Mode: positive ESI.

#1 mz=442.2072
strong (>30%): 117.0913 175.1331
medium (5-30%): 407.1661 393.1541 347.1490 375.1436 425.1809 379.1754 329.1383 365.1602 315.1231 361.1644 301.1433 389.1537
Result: Ion C21H32NO9+, likely [M+NH4]+ of C21H28O9; structure open. Retention 7.0 min.
Peak formulas, by exact mass: 425.1809: C21H29O9+ | 393.1541: C20H25O8+ | 379.1754: C20H27O7+ | 375.1436: C20H23O7+ | 365.1602: C19H25O7+ | 361.1644: C20H25O6+ | 347.1490: C19H23O6+ | 329.1383: C19H21O5+ | 315.1231: C18H19O5+ | 301.1433: C18H21O4+ | 175.1331: C9H19O3+ | 117.0913: C6H13O2+

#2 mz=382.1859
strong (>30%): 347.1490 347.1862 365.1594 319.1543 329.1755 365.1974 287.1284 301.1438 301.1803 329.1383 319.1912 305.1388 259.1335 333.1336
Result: Ion formula C19H28NO7+; adduct and structure open. Retention 7.0 min.
Peak formulas, by exact mass: 365.1594: C19H25O7+ | 347.1490: C19H23O6+ | 333.1336: C18H21O6+ | 329.1383: C19H21O5+ | 319.1543: C18H23O5+ | 305.1388: C17H21O5+ | 301.1438: C18H21O4+ | 287.1284: C17H19O4+ | 259.1335: C16H19O3+

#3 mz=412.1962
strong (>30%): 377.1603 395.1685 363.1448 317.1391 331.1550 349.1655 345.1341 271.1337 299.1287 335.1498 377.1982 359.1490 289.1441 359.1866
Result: Ion C20H30NO8+, likely [M+NH4]+ of C20H26O8; structure open. Retention 7.1 min.
Peak formulas, by exact mass: 377.1603: C20H25O7+ | 363.1448: C19H23O7+ | 359.1490: C20H23O6+ | 349.1655: C19H25O6+ | 345.1341: C19H21O6+ | 335.1498: C18H23O6+ | 331.1550: C19H23O5+ | 317.1391: C18H21O5+ | 299.1287: C18H19O4+ | 289.1441: C17H21O4+ | 271.1337: C17H19O3+

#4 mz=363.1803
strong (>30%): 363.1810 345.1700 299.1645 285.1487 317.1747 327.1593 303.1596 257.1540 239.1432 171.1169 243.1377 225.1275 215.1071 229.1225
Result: Ion formula C20H27O6+; adduct and structure open. Retention 7.1 min.
Peak formulas, by exact mass: 363.1810: C20H27O6+ (precursor) | 345.1700: C20H25O5+ | 327.1593: C20H23O4+ | 317.1747: C19H25O4+ | 303.1596: C18H23O4+ | 299.1645: C19H23O3+ | 285.1487: C18H21O3+ | 257.1540: C17H21O2+ | 243.1377: C16H19O2+ | 239.1432: C17H19O+ | 229.1225: C15H17O2+ | 225.1275: C16H17O+ | 215.1071: C14H15O2+ | 171.1169: C13H15+

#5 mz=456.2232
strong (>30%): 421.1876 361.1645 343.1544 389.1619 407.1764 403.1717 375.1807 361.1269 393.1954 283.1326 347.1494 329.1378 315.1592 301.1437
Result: Ion C22H34NO9+, likely [M+NH4]+ of C22H30O9; structure open. Retention 7.1 min.
Peak formulas, by exact mass: 421.1876: C22H29O8+ | 389.1619: C21H25O7+ | 375.1807: C21H27O6+ | 361.1645: C20H25O6+ | 347.1494: C19H23O6+ | 343.1544: C20H23O5+ | 315.1592: C19H23O4+

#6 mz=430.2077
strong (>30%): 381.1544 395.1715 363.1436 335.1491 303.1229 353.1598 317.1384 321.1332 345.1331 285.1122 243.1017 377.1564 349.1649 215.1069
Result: Ion formula C20H32NO9+; adduct and structure open. Retention 7.1 min.
Peak formulas, by exact mass: 395.1715: C20H27O8+ | 381.1544: C19H25O8+ | 363.1436: C19H23O7+ | 353.1598: C18H25O7+ | 349.1649: C19H25O6+ | 345.1331: C19H21O6+ | 335.1491: C18H23O6+ | 321.1332: C17H21O6+ | 317.1384: C18H21O5+ | 303.1229: C17H19O5+ | 285.1122: C17H17O4+ | 215.1069: C14H15O2+

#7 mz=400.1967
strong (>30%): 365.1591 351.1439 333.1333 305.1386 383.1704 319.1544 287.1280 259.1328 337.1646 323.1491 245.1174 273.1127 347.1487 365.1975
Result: Ion C19H30NO8+, likely [M+NH4]+ of C19H26O8; structure open. Retention 7.1 min.
Peak formulas, by exact mass: 383.1704: C19H27O8+ | 365.1591: C19H25O7+ | 351.1439: C18H23O7+ | 347.1487: C19H23O6+ | 337.1646: C18H25O6+ | 333.1333: C18H21O6+ | 323.1491: C17H23O6+ | 319.1544: C18H23O5+ | 305.1386: C17H21O5+ | 287.1280: C17H19O4+ | 273.1127: C16H17O4+ | 259.1328: C16H19O3+

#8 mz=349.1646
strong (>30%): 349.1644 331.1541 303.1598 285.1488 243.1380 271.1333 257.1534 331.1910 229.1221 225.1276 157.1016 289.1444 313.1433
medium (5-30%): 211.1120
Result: Ion formula C19H25O6+; adduct and structure open. Retention 7.1 min.
Peak formulas, by exact mass: 349.1644: C19H25O6+ (precursor) | 331.1541: C19H23O5+ | 313.1433: C19H21O4+ | 303.1598: C18H23O4+ | 289.1444: C17H21O4+ | 285.1488: C18H21O3+ | 271.1333: C17H19O3+ | 257.1534: C17H21O2+ | 243.1380: C16H19O2+ | 229.1221: C15H17O2+ | 225.1276: C16H17O+ | 211.1120: C15H15O+ | 157.1016: C12H13+

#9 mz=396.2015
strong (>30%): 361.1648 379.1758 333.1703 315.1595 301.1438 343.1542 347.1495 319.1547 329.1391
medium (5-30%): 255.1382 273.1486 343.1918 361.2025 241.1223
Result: Ion C20H30NO7+, likely [M+NH4]+ of C20H26O7; structure open. Retention 7.1 min.
Peak formulas, by exact mass: 379.1758: C20H27O7+ | 361.1648: C20H25O6+ | 347.1495: C19H23O6+ | 343.1542: C20H23O5+ | 333.1703: C19H25O5+ | 329.1391: C19H21O5+ | 319.1547: C18H23O5+ | 315.1595: C19H23O4+ | 301.1438: C18H21O4+ | 273.1486: C17H21O3+ | 255.1382: C17H19O2+

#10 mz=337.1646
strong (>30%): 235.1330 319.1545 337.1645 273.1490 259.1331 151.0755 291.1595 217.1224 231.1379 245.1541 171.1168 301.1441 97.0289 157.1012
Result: Ion formula C18H25O6+; adduct and structure open. Retention 7.2 min.
Peak formulas, by exact mass: 337.1645: C18H25O6+ (precursor) | 319.1545: C18H23O5+ | 301.1441: C18H21O4+ | 291.1595: C17H23O4+ | 273.1490: C17H21O3+ | 259.1331: C16H19O3+ | 245.1541: C16H21O2+ | 235.1330: C14H19O3+ | 231.1379: C15H19O2+ | 217.1224: C14H17O2+ | 171.1168: C13H15+ | 157.1012: C12H13+ | 151.0755: C9H11O2+ | 97.0289: C5H5O2+

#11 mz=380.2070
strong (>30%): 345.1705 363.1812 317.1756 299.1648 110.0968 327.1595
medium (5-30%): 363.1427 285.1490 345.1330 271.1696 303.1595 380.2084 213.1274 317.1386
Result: Formula only (level 4): ion C20H30NO6+; adduct uncertain. Retention 7.2 min.
Peak formulas, by exact mass: 380.2084: C20H30NO6+ (precursor) | 363.1812: C20H27O6+ | 345.1705: C20H25O5+ | 327.1595: C20H23O4+ | 317.1756: C19H25O4+ | 317.1386: C18H21O5+ | 303.1595: C18H23O4+ | 299.1648: C19H23O3+ | 285.1490: C18H21O3+ | 271.1696: C18H23O2+ | 213.1274: C15H17O+

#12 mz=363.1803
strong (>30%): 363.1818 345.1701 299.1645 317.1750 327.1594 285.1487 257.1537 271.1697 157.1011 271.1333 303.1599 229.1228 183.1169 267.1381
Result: Ion formula C20H27O6+; adduct and structure open. Retention 7.2 min.
Peak formulas, by exact mass: 363.1818: C20H27O6+ (precursor) | 345.1701: C20H25O5+ | 327.1594: C20H23O4+ | 317.1750: C19H25O4+ | 303.1599: C18H23O4+ | 299.1645: C19H23O3+ | 285.1487: C18H21O3+ | 271.1697: C18H23O2+ | 271.1333: C17H19O3+ | 267.1381: C18H19O2+ | 257.1537: C17H21O2+ | 229.1228: C15H17O2+ | 183.1169: C14H15+ | 157.1011: C12H13+

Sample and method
Source given for the study: environmental samples
Instrument: Q Exactive
Preparation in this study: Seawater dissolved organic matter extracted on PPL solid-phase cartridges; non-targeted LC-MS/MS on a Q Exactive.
Run details: setting: California Current Ecosystem, summer 2019; extract: PPL solid-phase extraction; material: seawater dissolved organic matter, PPL extract
Title: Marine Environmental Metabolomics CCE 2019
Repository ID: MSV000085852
